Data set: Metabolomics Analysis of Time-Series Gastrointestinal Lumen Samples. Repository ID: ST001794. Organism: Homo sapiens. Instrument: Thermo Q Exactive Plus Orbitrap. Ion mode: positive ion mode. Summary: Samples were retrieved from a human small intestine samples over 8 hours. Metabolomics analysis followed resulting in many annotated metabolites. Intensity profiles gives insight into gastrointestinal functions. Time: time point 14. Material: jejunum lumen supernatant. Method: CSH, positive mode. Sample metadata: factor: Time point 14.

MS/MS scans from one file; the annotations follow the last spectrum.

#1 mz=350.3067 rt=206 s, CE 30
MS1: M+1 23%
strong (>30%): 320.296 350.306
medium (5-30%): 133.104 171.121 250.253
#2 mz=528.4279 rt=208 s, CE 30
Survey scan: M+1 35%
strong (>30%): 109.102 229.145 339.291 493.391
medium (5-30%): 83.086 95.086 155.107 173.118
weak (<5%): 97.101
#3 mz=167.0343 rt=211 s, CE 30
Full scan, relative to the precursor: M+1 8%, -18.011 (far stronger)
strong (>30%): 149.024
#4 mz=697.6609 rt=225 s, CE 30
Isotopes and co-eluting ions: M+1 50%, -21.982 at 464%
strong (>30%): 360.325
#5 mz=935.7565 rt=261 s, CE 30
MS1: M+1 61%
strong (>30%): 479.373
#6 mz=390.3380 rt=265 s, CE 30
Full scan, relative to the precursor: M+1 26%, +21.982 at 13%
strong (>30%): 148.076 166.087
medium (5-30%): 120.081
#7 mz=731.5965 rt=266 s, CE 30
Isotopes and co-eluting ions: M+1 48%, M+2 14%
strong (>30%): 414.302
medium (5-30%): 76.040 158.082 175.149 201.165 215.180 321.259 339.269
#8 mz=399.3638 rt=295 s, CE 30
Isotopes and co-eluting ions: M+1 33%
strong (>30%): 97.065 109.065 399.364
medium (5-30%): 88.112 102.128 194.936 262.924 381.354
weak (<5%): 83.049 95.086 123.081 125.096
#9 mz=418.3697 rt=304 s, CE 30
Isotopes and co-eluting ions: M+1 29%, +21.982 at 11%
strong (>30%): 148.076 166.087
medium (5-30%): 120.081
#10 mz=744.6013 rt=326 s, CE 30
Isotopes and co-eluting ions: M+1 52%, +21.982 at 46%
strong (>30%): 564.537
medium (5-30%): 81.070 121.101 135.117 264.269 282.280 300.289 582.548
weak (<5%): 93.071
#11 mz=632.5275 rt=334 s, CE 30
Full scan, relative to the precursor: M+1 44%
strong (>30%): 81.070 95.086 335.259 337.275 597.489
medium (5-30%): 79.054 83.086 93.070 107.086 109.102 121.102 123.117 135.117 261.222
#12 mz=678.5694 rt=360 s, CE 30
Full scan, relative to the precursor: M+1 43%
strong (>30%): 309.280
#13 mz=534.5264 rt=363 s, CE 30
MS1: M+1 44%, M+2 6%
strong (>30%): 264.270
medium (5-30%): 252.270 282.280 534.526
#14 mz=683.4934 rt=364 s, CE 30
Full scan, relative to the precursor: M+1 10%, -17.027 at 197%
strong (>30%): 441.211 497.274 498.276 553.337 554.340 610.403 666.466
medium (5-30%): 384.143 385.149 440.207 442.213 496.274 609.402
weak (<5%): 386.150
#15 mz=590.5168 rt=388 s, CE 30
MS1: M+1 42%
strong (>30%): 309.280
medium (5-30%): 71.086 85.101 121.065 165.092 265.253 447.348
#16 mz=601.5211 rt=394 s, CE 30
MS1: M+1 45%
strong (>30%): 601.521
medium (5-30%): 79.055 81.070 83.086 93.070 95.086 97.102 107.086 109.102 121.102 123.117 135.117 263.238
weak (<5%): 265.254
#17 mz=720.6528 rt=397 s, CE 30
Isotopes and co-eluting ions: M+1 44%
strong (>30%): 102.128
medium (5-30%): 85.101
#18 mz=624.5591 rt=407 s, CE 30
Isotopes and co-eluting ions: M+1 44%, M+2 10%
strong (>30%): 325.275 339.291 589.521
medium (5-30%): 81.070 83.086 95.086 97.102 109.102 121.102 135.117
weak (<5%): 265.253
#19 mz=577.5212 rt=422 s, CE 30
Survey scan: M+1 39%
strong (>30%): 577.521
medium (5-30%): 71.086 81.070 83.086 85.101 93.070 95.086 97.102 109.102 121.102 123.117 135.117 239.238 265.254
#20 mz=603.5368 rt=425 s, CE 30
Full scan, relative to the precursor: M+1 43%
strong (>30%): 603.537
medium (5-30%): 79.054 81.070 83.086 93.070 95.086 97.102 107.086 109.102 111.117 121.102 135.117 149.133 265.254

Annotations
1 (350.3067): The ion is C22H40NO2+.
Peaks: m/z 350.306 C22H40NO2+ precursor; m/z 320.296 C21H38NO+ (loss of CH2O); m/z 250.253 C17H32N+
2 (528.4279): The ion is C30H58NO6+. Likely class: Glycerolipids.
Peaks: m/z 493.391 C30H53O5+ (loss of H2O + NH3); m/z 339.291 C21H39O3+; m/z 229.145 C12H21O4+; m/z 173.118 C9H17O3+; m/z 155.107 C9H15O2+; m/z 109.102 C8H13+; m/z 97.101 C7H13+; m/z 95.086 C7H11+; m/z 83.086 C6H11+
3 (167.0343): The ion is C8H7O4+. May be an in-source fragment.
Peaks: m/z 149.024 C8H5O3+ (loss of H2O)
4 (697.6609): The ion is C44H86N2NaO2+. Another ion of the same compound would help confirm this.
Peaks: m/z 360.325 C22H43NNaO+
5 (935.7565): Tentative composition C54H104NaO10+.
Peaks: m/z 479.373 C27H52NaO5+
6 (390.3380): Ion C25H44NO2+, likely [M+H]+ of C25H43NO2; structure open. Likely class: Benzene and substituted derivatives.
Peaks: m/z 166.087 C9H12NO2+; m/z 148.076 C9H10NO+; m/z 120.081 C8H10N+
7 (731.5965): Ion C44H79N2O6+, likely [M+NH4]+ of C44H75NO6; structure open. Likely class: Steroids and steroid derivatives.
Peaks: m/z 414.302 C26H40NO3+; m/z 339.269 C24H35O+; m/z 321.259 C24H33+; m/z 215.180 C16H23+; m/z 201.165 C15H21+; m/z 175.149 C13H19+; m/z 158.082 C7H12NO3+; m/z 76.040 C2H6NO2+
Candidates for C44H75NO6 [M+NH4]+, with the chance of each: 0.11 CCCCCCCCC=CCCCCCCCC(=O)OC1CCC2(C)C(C1)CC(O)C1C2CCC2(C)C(C(C)CCC(=O)NCC(=O)O)CCC12 (in silico); 0.04 CCCCCCCCC=CCCCCCCCC(=O)OC1CCC2(C)C(CCC3C2CC(O)C2(C)C(C(C)CCC(=O)NCC(=O)O)CCC32)C1 (in silico); 0.03 CCCCCCC(O)CC=CCCCCCCCC(=O)OC1CC2C(CCC3CCCCC32C)C2CCC(C(C)CCC(=O)NCC(=O)O)C12C (in silico); 0.82 none of these
8 (399.3638): Ion C28H47O+, likely [M+H]+ of C28H46O; structure open. Likely class: Steroids and steroid derivatives.
Peaks: m/z 399.364 C28H47O+ precursor; m/z 125.096 C8H13O+; m/z 123.081 C8H11O+; m/z 109.065 C7H9O+; m/z 97.065 C6H9O+; m/z 95.086 C7H11+; m/z 83.049 C5H7O+
Candidates for C28H46O [M+H]+, with the chance of each: 0.30 campest-4-en-3-one, CC(C)C(C)CCC(C)C1CCC2C3CCC4=CC(=O)CCC4(C)C3CCC12C; 0.07 CCC(C)CCCC(C)C1CCC2C3CCC4=CC(=O)CCC4(C)C3CCC12C; 0.04 CCC(CCCC1CCC2C3CCC4=CC(=O)CCC4(C)C3CCC12C)C(C)C; 0.03 CC(C)CCCC(C)C1CCC2C3C(C)CC4=CC(=O)CCC4(C)C3CCC12C; 0.56 none of these
9 (418.3697): The ion is C27H48NO2+. Likely class: Benzene and substituted derivatives.
Peaks: m/z 166.087 C9H12NO2+; m/z 148.076 C9H10NO+; m/z 120.081 C8H10N+
10 (744.6013): Ion C42H82NO9+, likely [M+H]+ of C42H81NO9; structure open. Likely class: Sphingolipids.
Peaks: m/z 582.548 C36H72NO4+; m/z 564.537 C36H70NO3+; m/z 282.280 C18H36NO+; m/z 264.269 C18H34N+; m/z 135.117 C10H15+; m/z 121.101 C9H13+; m/z 93.071 C7H9+; m/z 81.070 C6H9+
11 (632.5275): Head-group and chain ions give diacylglycerol: DG 18:2_18:3, C39H66O5, [M+NH4]+.
Peaks: m/z 597.489 C39H65O4+ (loss of H2O + NH3); m/z 337.275 C21H37O3+; m/z 335.259 C21H35O3+; m/z 261.222 C18H29O+; m/z 135.117 C10H15+; m/z 123.117 C9H15+; m/z 121.102 C9H13+; m/z 109.102 C8H13+; m/z 107.086 C8H11+; m/z 95.086 C7H11+; m/z 93.070 C7H9+; m/z 83.086 C6H11+; m/z 81.070 C6H9+; m/z 79.054 C6H7+
12 (678.5694): Ion C41H76NO6+, likely [M+NH4]+ of C41H72O6; structure open.
Peaks: m/z 309.280 C20H37O2+
13 (534.5264): The ion is C35H68NO2+. Likely class: Sphingolipids.
Peaks: m/z 534.526 C35H68NO2+ precursor; m/z 282.280 C18H36NO+; m/z 264.270 C18H34N+; m/z 252.270 C17H34N+
14 (683.4934): No annotation.
15 (590.5168): Ion C37H68NO4+, likely [M+NH4]+ of C37H64O4; structure open. Likely class: Benzene and substituted derivatives.
Peaks: m/z 447.348 C28H47O4+; m/z 309.280 C20H37O2+; m/z 265.253 C18H33O+; m/z 165.092 C10H13O2+; m/z 121.065 C8H9O+; m/z 85.101 C6H13+; m/z 71.086 C5H11+
16 (601.5211): The ion is C39H69O4+. Likely class: Glycerolipids.
Peaks: m/z 601.521 C39H69O4+ precursor; m/z 265.254 C18H33O+; m/z 263.238 C18H31O+; m/z 135.117 C10H15+; m/z 123.117 C9H15+; m/z 121.102 C9H13+; m/z 109.102 C8H13+; m/z 107.086 C8H11+; m/z 97.102 C7H13+; m/z 95.086 C7H11+; m/z 93.070 C7H9+; m/z 83.086 C6H11+; m/z 81.070 C6H9+; m/z 79.055 C6H7+
17 (720.6528): Formula only (level 4): ion C45H86NO5+; adduct uncertain.
Peaks: m/z 85.101 C6H13+
18 (624.5591): diacylglycerol; DG 17:1_18:1; C38H70O5; [M+NH4]+.
Peaks: m/z 589.521 C38H69O4+ (loss of H2O + NH3); m/z 339.291 C21H39O3+; m/z 325.275 C20H37O3+; m/z 265.253 C18H33O+; m/z 135.117 C10H15+; m/z 121.102 C9H13+; m/z 109.102 C8H13+; m/z 97.102 C7H13+; m/z 95.086 C7H11+; m/z 83.086 C6H11+; m/z 81.070 C6H9+
19 (577.5212): The ion is C37H69O4+. Likely class: Glycerolipids.
Peaks: m/z 577.521 C37H69O4+ precursor; m/z 265.254 C18H33O+; m/z 239.238 C16H31O+; m/z 135.117 C10H15+; m/z 123.117 C9H15+; m/z 121.102 C9H13+; m/z 109.102 C8H13+; m/z 97.102 C7H13+; m/z 95.086 C7H11+; m/z 93.070 C7H9+; m/z 85.101 C6H13+; m/z 83.086 C6H11+; m/z 81.070 C6H9+; m/z 71.086 C5H11+
20 (603.5368): The ion is C39H71O4+. Likely class: Glycerolipids.
Peaks: m/z 603.537 C39H71O4+ precursor; m/z 265.254 C18H33O+; m/z 149.133 C11H17+; m/z 135.117 C10H15+; m/z 121.102 C9H13+; m/z 111.117 C8H15+; m/z 109.102 C8H13+; m/z 107.086 C8H11+; m/z 97.102 C7H13+; m/z 95.086 C7H11+; m/z 93.070 C7H9+; m/z 83.086 C6H11+; m/z 81.070 C6H9+; m/z 79.054 C6H7+
